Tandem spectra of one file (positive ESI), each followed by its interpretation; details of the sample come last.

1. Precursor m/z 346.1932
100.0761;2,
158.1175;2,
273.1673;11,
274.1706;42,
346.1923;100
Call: Not annotated. Retention 287 s.

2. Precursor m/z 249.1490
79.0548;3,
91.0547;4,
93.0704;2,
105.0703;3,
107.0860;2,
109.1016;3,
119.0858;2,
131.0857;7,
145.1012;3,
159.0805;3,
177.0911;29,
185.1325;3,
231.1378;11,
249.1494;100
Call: Main product ions: 231.1378 C15H19O2+, 177.0911 C11H13O2+, 131.0857 C10H11+, 91.0547 C7H7+. Ion C15H21O3+, likely [M+H]+ of C15H20O3; structure open. (p = 0.84). Retention 262 s.

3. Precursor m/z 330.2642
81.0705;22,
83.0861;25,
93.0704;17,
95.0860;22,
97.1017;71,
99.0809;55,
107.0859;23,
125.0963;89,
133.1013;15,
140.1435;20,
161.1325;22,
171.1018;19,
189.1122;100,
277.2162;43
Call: Fragments: 189.1122 C9H17O4+, 125.0963 C8H13O+, 99.0809 C6H11O+, 97.1017 C7H13+. Composition C18H36NO4+; not identified further. (p = 0.93). Retention 324 s.

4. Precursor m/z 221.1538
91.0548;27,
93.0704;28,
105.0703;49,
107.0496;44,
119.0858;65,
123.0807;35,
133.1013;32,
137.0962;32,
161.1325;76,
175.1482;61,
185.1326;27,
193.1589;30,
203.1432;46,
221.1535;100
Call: Fragment formulas: 175.1482 C13H19+, 161.1325 C12H17+, 119.0858 C9H11+. Composition C14H21O2+; not identified further. (p = 1.00). Retention 284 s.

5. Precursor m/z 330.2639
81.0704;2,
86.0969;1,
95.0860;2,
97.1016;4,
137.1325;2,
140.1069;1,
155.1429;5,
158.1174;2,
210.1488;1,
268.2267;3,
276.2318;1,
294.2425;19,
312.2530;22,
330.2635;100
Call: Peaks explained: 312.2530 C18H34NO3+, 294.2425 C18H32NO2+, 155.1429 C10H19O+. Ion C18H36NO4+, likely [M+H]+ of C18H35NO4; structure open. (p = 0.85). Retention 258 s.

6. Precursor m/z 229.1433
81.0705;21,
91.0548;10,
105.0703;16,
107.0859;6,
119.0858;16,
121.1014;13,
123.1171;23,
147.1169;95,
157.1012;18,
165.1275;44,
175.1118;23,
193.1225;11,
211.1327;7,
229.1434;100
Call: Assigned ions: 175.1118 C12H15O+, 165.1275 C11H17O+, 157.1012 C12H13+, 147.1169 C11H15+, 123.1171 C9H15+, 81.0705 C6H9+. [M+H]+ of C12H20O4. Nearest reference: FA 12:2;O2; the fit is partial. Retention 285 s.

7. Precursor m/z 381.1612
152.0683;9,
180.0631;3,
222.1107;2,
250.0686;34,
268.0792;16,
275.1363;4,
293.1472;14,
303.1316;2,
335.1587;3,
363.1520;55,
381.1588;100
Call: No annotation. Retention 246 s.

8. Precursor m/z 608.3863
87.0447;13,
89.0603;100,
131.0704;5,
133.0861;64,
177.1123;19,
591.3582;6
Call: Main product ions: 177.1123 C8H17O4+, 133.0861 C6H13O3+, 89.0603 C4H9O2+, 87.0447 C4H7O2+. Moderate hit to HO-PEG13-OH, OCCOCCOCCOCCOCCOCCOCCOCCOCCOCCOCCOCCOCCO; C26H54O14 as [M+NH4]+. The formula is firmer than the structure. Retention 251 s.

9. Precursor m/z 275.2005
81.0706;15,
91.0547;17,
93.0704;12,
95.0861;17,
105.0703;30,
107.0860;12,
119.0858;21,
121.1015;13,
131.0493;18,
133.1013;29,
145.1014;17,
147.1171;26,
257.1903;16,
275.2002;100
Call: Composition C18H27O2+; not identified further. Class: Fatty Acyls. (p = 1.00). Retention 310 s.

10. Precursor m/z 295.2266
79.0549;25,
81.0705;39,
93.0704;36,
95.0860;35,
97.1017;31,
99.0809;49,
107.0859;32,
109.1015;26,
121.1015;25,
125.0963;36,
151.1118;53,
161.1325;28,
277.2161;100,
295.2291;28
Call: Fragment formulas: 277.2161 C18H29O2+, 151.1118 C10H15O+, 125.0963 C8H13O+, 99.0809 C6H11O+, 93.0704 C7H9+, 81.0705 C6H9+. Composition C18H31O3+; not identified further. (p = 1.00). Retention 356 s.

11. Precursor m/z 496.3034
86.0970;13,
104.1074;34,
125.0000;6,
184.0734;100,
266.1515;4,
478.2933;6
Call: Peaks explained: 184.0734 C5H15NO4P+, 104.1074 C5H14NO+. [M+H]+ of PC 15:0, C23H46NO8P. (p = 0.95). Retention 316 s.

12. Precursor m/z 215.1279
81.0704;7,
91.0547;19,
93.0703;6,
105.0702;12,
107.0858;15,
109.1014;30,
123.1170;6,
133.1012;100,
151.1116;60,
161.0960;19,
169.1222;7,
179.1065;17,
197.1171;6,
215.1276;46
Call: Main product ions: 151.1116 C10H15O+, 133.1012 C10H13+, 109.1014 C8H13+. Tentative: 2-Undecenedioic acid (C11H18O4, [M+H]+), O=C(O)C=CCCCCCCCC(=O)O, or a close isomer. In shorthand, FA 11:2;O2. Retention 269 s.

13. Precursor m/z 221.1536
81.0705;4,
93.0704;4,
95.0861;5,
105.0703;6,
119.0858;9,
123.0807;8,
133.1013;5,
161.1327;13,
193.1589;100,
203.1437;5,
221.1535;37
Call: Assigned ions: 193.1589 C13H21O+, 161.1327 C12H17+, 123.0807 C8H11O+, 119.0858 C9H11+. Composition C14H21O2+; not identified further. (p = 1.00). Retention 320 s.

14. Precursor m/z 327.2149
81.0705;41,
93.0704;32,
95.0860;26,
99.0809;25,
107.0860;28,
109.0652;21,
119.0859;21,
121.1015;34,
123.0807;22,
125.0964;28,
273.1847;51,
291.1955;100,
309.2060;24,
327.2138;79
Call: Assigned ions: 291.1955 C18H27O3+, 273.1847 C18H25O2+, 81.0705 C6H9+. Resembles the [M+H-H2O]+ spectrum of FA 18:2;O3 (m/z 311.2217); the precursor differs by +O. (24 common, 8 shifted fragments) That gives C18H31O5+. Treat the relationship as a lead only. Retention 310 s.

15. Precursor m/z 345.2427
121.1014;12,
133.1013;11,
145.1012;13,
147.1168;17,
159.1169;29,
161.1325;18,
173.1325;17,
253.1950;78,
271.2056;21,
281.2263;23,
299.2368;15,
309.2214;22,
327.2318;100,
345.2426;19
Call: Assigned ions: 327.2318 C22H31O2+, 309.2214 C22H29O+, 281.2263 C21H29+, 271.2056 C19H27O+, 253.1950 C19H25+, 159.1169 C12H15+. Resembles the [M+H-H2O]+ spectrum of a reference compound (CC1(C(=O)O)CCCC2(C)C1CCC13CC(CCC21)C1(CO)OC31, m/z 317.2111); the precursor differs by +C2H4. 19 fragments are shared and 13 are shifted. That gives C22H33O3+. The formula is firmer than the structure. Retention 356 s.

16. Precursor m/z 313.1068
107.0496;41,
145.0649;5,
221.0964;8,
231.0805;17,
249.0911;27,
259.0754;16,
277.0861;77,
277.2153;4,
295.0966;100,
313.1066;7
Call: Fragment formulas: 295.0966 C18H15O4+, 277.0861 C18H13O3+, 259.0754 C18H11O2+, 249.0911 C17H13O2+, 231.0805 C17H11O+, 107.0496 C7H7O+. Composition C18H17O5+; not identified further. (p = 1.00). Retention 314 s.

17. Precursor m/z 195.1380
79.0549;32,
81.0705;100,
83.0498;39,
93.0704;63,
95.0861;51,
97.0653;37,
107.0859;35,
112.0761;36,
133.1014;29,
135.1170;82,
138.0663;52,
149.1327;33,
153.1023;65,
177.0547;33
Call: Peaks explained: 135.1170 C10H15+, 93.0704 C7H9+, 81.0705 C6H9+. Composition C12H19O2+; not identified further. (p = 1.00). Retention 229 s.

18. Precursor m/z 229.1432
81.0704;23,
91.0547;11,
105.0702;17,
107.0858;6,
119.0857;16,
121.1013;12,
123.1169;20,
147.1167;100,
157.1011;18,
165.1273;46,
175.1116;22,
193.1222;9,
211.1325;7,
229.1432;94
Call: Peaks explained: 165.1273 C11H17O+, 147.1167 C11H15+. C12H20O4, [M+H]+: FA 12:2;O2 or an isomer (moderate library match). Retention 348 s.

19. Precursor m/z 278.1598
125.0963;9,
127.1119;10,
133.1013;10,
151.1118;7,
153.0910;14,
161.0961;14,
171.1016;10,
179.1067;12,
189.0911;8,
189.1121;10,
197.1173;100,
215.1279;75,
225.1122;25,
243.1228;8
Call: Fragments: 225.1122 C12H17O4+, 215.1279 C11H19O4+, 197.1173 C11H17O3+. Ion C12H24NO6+, likely [M+NH4]+ of C12H20O6; structure open. (p = 0.96). Retention 259 s.
Chance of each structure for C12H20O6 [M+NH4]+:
- O=C(O)CCCCCCCC(=O)CC(O)C(=O)O (in silico): 0.14
- 8-[(2S,4S)-2,4-dihydroxy-3-oxooxolan-2-yl]octanoic acid, O=C(O)CCCCCCCC1(O)OCC(O)C1=O: 0.09
- other: 0.77

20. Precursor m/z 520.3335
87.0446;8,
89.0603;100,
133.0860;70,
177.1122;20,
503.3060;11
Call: Fragments: 177.1122 C8H17O4+, 133.0860 C6H13O3+, 89.0603 C4H9O2+. [M+NH4]+, C22H46O12, OCCOCCOCCOCCOCCOCCOCCOCCOCCOCCOCCO, undecaethylene glycol [level 2] Isomers are not excluded. Retention 233 s.

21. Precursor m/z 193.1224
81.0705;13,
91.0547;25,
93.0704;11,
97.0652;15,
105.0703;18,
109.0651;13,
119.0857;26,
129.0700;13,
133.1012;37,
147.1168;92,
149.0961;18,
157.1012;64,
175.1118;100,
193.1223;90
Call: Fragments: 175.1118 C12H15O+, 157.1012 C12H13+, 147.1168 C11H15+, 133.1012 C10H13+. Composition C12H17O2+; not identified further. May be an in-source fragment. (p = 1.00). Retention 347 s.

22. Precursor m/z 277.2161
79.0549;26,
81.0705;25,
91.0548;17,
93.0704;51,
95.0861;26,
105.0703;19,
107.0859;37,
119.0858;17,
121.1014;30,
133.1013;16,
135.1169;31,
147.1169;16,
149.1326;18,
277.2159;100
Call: Main product ions: 135.1169 C10H15+, 121.1014 C9H13+, 107.0859 C8H11+, 93.0704 C7H9+. Composition C18H29O2+; not identified further. (p = 1.00). Retention 350 s.

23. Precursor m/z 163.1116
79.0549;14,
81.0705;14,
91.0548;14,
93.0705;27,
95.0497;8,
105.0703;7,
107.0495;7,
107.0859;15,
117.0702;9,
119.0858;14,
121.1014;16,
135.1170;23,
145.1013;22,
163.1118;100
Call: Peaks explained: 145.1013 C11H13+, 135.1170 C10H15+, 93.0705 C7H9+. Composition C11H15O+; not identified further. (p = 1.00). Retention 301 s.

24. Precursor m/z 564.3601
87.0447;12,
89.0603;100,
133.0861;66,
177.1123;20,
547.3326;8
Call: Losses: H3N (ammonia) to 547.3326. [M+NH4]+, C24H50O13, C(COCCOCCO)OCCOCCOCCOCCOCCOCCOCCOCCOCCO, dodecaethylene glycol [level 2]. Retention 243 s.

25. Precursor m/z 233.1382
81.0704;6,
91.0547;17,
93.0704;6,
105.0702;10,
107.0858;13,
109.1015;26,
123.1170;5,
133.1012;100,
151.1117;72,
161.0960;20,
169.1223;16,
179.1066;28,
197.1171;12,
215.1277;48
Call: Fragment formulas: 151.1117 C10H15O+, 133.1012 C10H13+. Level 3: related to the [M+H]+ ion of Hydroxysebacic acid, O=C(O)CCCCCCC(O)CC(=O)O, with +CH2 (+14.0157 Da). 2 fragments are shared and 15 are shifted. So [M+H]+ of C11H20O5. Most simply one more CH2 (methylated form or homolog), position undetermined. The formula is firmer than the structure. Retention 269 s.

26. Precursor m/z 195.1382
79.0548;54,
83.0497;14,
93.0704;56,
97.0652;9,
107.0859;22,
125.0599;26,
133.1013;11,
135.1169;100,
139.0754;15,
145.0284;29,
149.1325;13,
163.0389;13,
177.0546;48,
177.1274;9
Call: Fragment formulas: 139.0754 C8H11O2+, 135.1169 C10H15+, 125.0599 C7H9O2+, 107.0859 C8H11+, 93.0704 C7H9+, 79.0548 C6H7+. Composition C12H19O2+; not identified further. (p = 1.00). Retention 333 s.

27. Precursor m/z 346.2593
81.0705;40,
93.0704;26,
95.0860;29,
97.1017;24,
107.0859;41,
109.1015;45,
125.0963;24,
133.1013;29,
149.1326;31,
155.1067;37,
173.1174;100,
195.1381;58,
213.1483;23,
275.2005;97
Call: Fragments: 275.2005 C18H27O2+, 173.1174 C9H17O3+, 109.1015 C8H13+, 107.0859 C8H11+. Ion C18H36NO5+, likely [M+NH4]+ of C18H32O5; structure open. Class: Fatty Acyls. (p = 0.99). Retention 366 s.

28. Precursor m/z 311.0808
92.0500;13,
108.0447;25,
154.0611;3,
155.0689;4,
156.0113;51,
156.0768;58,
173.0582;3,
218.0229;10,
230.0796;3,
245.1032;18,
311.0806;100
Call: Assigned ions: 156.0768 C6H10N3O2+, 156.0113 C6H6NO2S+, 108.0447 C6H6NO+. Neutral formula C12H14N4O4S ([M+H]+); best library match Sulfadimethoxine, SMILES COc1cc(NS(=O)(=O)c2ccc(N)cc2)nc(OC)n1. Retention 309 s.

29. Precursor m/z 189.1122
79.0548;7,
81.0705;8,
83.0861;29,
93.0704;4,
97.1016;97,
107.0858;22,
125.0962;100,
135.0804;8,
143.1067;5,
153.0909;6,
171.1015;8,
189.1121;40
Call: Fragments: 125.0962 C8H13O+, 97.1016 C7H13+. C9H16O4, seen as [M+H]+. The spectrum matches Azelaic acid, O=C(O)CCCCCCCC(=O)O (MSI level 2). Shorthand FA 9:1;O2. A positional isomer or stereoisomer could give the same spectrum. Retention 274 s.

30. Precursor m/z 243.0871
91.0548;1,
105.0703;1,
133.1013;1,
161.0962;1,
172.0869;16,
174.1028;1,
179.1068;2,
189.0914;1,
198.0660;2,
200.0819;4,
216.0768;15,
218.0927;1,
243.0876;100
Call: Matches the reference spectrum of lumichrome. Formula C12H10N4O2, ion [M+H]+, structure Cc1cc2nc3[nH]c(=O)[nH]c(=O)c3nc2cc1C. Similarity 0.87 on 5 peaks. Retention 269 s.

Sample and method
Organism or sample type: Mus musculus
Instrument: Q Exactive
Preparation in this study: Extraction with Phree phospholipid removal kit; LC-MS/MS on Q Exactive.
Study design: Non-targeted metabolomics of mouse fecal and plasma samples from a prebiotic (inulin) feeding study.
Extract: Phree phospholipid removal kit
Treatment: inulin prebiotic
Material: feces
Data set: Plasma and Fecal Samples
